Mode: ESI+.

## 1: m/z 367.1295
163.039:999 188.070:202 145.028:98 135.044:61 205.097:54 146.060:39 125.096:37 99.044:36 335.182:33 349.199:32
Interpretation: [M+H]+ of C20H18N2O5. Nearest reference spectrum N-Caffeoyltryptophan, O=C(C=Cc1ccc(O)c(O)c1)NC(Cc1c[nH]c2ccccc12)C(=O)O; the fit is partial, so an isomer is as likely. Class: Carboxylic acids and derivatives. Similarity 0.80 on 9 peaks. tR 3.5 min.
Fragment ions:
- 205.097 C11H13N2O2+
- 188.070 C11H10NO2+
- 163.039 C9H7O3+
- 146.060 C9H8NO+
- 145.028 C9H5O2+
- 135.044 C8H7O2+

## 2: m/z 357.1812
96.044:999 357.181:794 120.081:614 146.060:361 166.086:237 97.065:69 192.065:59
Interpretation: C20H25N2O4+; most likely C20H24N2O4 as [M+H]+. No structure assigned. Class: Carboxylic acids and derivatives. tR 3.5 min.
Fragment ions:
- 357.181 precursor
- 192.065 C10H10NO3+
- 166.086 C9H12NO2+
- 146.060 C9H8NO+
- 120.081 C8H10N+
- 97.065 C6H9O+
- 96.044 C5H6NO+

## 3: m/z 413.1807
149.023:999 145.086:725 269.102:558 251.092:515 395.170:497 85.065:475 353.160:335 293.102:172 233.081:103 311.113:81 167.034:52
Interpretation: C20H29O9+; most likely C20H28O9 as [M+H]+. No structure assigned. Class: Benzene and substituted derivatives. tR 3.7 min.
Fragment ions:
- 395.170 C20H27O8+
- 353.160 C18H25O7+
- 311.113 C15H19O7+
- 293.102 C15H17O6+
- 269.102 C13H17O6+
- 251.092 C13H15O5+
- 233.081 C13H13O4+
- 167.034 C8H7O4+
- 149.023 C8H5O3+
- 145.086 C7H13O3+
- 85.065 C5H9O+
Candidates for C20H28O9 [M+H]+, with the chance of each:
- CC(=O)OCC(C)(CO)COC(=O)c1ccc(C(=O)OCC(C)(CO)CO)cc1 (in silico), p=11%
- something else, p=89%

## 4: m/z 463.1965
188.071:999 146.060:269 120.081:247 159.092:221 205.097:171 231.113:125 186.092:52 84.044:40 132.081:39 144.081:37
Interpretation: The ion is C25H27N4O5+. Class: Carboxylic acids and derivatives. tR 3.6 min.
Fragment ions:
- 231.113 C13H15N2O2+
- 205.097 C11H13N2O2+
- 188.071 C11H10NO2+
- 186.092 C12H12NO+
- 159.092 C10H11N2+
- 146.060 C9H8NO+
- 120.081 C8H10N+
- 84.044 C4H6NO+

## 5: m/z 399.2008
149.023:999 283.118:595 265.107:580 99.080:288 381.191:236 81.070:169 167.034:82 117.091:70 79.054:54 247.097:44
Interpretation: C20H31O8+; most likely C20H30O8 as [M+H]+. No structure assigned. Class: Benzene and substituted derivatives. tR 3.6 min.
Fragment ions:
- 381.191 C20H29O7+
- 283.118 C14H19O6+
- 265.107 C14H17O5+
- 167.034 C8H7O4+
- 149.023 C8H5O3+
- 117.091 C6H13O2+
- 99.080 C6H11O+
- 81.070 C6H9+
- 79.054 C6H7+
Candidates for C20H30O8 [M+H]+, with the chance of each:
- bis[2,2-bis(hydroxymethyl)butyl] benzene-1,4-dicarboxylate, CCC(CO)(CO)COC(=O)c1ccc(C(=O)OCC(CC)(CO)CO)cc1, p=18%
- O=C(OCC(CCO)CCO)c1ccc(C(=O)OCC(CCO)CCO)cc1, p=6%
- bis(2,6-dihydroxyhexyl) benzene-1,4-dicarboxylate, O=C(OCC(O)CCCCO)c1ccc(C(=O)OCC(O)CCCCO)cc1, p=6%
- bis[2,2-bis(hydroxymethyl)butyl] benzene-1,3-dicarboxylate, CCC(CO)(CO)COC(=O)c1cccc(C(=O)OCC(CC)(CO)CO)c1, p=6%
- something else, p=64%

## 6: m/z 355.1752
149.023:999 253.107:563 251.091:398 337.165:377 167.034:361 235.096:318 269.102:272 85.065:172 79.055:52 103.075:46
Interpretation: C18H27O7+; most likely C18H26O7 as [M+H]+. No structure assigned. Class: Benzene and substituted derivatives. tR 3.8 min.
Fragment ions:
- 337.165 C18H25O6+
- 269.102 C13H17O6+
- 253.107 C13H17O5+
- 251.091 C13H15O5+
- 235.096 C13H15O4+
- 167.034 C8H7O4+
- 149.023 C8H5O3+
- 103.075 C5H11O2+
- 85.065 C5H9O+
- 79.055 C6H7+

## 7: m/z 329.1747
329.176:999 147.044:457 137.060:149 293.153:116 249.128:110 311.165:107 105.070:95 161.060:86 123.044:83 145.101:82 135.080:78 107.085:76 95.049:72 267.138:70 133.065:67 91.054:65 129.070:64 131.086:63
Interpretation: The ion is C20H25O4+. tR 3.6 min.
Fragment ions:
- 329.176 precursor
- 311.165 C20H23O3+
- 293.153 C20H21O2+
- 267.138 C18H19O2+
- 249.128 C18H17O+
- 161.060 C10H9O2+
- 147.044 C9H7O2+
- 145.101 C11H13+
- 137.060 C8H9O2+
- 135.080 C9H11O+
- 133.065 C9H9O+
- 131.086 C10H11+
- 129.070 C10H9+
- 123.044 C7H7O2+
- 107.085 C8H11+
- 105.070 C8H9+
- 95.049 C6H7O+
- 91.054 C7H7+

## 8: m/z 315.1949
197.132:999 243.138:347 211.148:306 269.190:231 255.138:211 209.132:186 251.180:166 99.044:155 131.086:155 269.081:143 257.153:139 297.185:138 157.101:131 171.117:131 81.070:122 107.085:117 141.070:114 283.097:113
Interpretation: The ion is C20H27O3+. tR 3.6 min.
Fragment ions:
- 297.185 C20H25O2+
- 269.190 C19H25O+
- 257.153 C17H21O2+
- 255.138 C17H19O2+
- 251.180 C19H23+
- 243.138 C16H19O2+
- 211.148 C16H19+
- 209.132 C16H17+
- 197.132 C15H17+
- 171.117 C13H15+
- 157.101 C12H13+
- 141.070 C11H9+
- 131.086 C10H11+
- 107.085 C8H11+
- 99.044 C5H7O2+
- 81.070 C6H9+

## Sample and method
Study organism: Homo sapiens
MS platform: Q Exactive
Preparation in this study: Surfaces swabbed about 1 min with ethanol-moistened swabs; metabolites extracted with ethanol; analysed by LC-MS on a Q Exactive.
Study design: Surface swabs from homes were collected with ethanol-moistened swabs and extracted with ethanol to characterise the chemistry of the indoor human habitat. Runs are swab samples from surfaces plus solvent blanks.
Setting: house
Extract: ethanol
Material: surface swab
Data set: Homechem LCMS data
